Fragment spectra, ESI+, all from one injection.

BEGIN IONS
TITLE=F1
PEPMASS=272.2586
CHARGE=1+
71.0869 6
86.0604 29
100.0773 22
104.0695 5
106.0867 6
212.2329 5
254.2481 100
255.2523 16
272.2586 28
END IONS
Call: Ion C16H34NO2+, likely [M+H]+ of C16H33NO2; structure open. RT = 321 s.
Possible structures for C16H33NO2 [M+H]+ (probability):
  0.11 CCCCCCCCCCCCN1CCOC(O)C1 (in silico)
  0.89 none of these
Annotated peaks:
  71.0869 C5H11+
  86.0604 C4H8NO+ (C12H26O lost)
  100.0773 C5H10NO+ (C11H24O lost)
  104.0695 C4H10NO2+ (C12H24 lost)
  106.0867 C4H12NO2+ (C12H22 lost)
  254.2481 C16H32NO+ (H2O lost)
  272.2586 C16H34NO2+ precursor

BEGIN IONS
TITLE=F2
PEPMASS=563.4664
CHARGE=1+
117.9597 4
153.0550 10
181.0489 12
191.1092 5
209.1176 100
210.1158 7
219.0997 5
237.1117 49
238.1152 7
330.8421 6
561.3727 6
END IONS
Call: Ion C35H63O5+, likely [M+H]+ of C35H62O5; structure open. RT = 666 s.
Annotated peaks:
  153.0550 C8H9O3+
  181.0489 C9H9O4+
  191.1092 C12H15O2+
  209.1176 C12H17O3+
  219.0997 C13H15O3+
  237.1117 C13H17O4+

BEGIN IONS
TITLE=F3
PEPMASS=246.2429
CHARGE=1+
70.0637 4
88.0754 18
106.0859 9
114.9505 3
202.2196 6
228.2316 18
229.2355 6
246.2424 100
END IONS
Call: Composition C14H32NO2+; not identified further. RT = 271 s.
Annotated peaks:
  228.2316 C14H30NO+ (H2O lost)
  246.2424 C14H32NO2+ precursor

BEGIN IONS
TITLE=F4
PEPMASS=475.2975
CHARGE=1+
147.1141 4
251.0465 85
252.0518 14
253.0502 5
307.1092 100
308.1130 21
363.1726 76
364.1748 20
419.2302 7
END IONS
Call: Ion C28H44O4P+, likely [M+H]+ of C28H43O4P; structure open. RT = 480 s.
Possible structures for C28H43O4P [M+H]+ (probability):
  0.30 bis(2,4-ditert-butylphenyl) hydrogen phosphate, CC(C)(C)c1ccc(OP(=O)(O)Oc2ccc(C(C)(C)C)cc2C(C)(C)C)c(C(C)(C)C)c1
  0.07 bis(2,6-ditert-butylphenyl) hydrogen phosphate, CC(C)(C)c1cccc(C(C)(C)C)c1OP(=O)(O)Oc1c(C(C)(C)C)cccc1C(C)(C)C
  0.04 CC(C)(C)CC(C)(C)c1ccc(OP(=O)(O)Oc2ccc(C(C)(C)CC(C)(C)C)cc2)cc1
  0.03 bis(3,5-ditert-butylphenyl) hydrogen phosphate, CC(C)(C)c1cc(OP(=O)(O)Oc2cc(C(C)(C)C)cc(C(C)(C)C)c2)cc(C(C)(C)C)c1
  0.56 none of these
Annotated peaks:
  251.0465 C12H12O4P+
  307.1092 C16H20O4P+ (C12H24 lost)
  363.1726 C20H28O4P+ (C8H16 lost)

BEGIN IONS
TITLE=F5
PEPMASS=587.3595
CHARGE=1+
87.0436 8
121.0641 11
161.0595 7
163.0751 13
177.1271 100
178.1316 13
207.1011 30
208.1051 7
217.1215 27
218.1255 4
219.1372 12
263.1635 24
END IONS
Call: [M+H]+ of C34H50O8; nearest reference Oc1c(C)cc(CCC(=O)OCCOCCOCCOC(=O)CCc2cc(C)c(O)c(C(C)(C)C)c2)cc1C(C)(C)C, or a close isomer. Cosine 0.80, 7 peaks. RT = 445 s.
Annotated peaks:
  87.0436 C4H7O2+
  121.0641 C8H9O+
  163.0751 C10H11O2+
  177.1271 C12H17O+
  207.1011 C12H15O3+
  219.1372 C14H19O2+
  263.1635 C16H23O3+

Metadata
Instrument: maXis
Sample metadata: run type: blank; method: C18 RP-UHPLC, positive, Bruker maXis Impact
Dataset: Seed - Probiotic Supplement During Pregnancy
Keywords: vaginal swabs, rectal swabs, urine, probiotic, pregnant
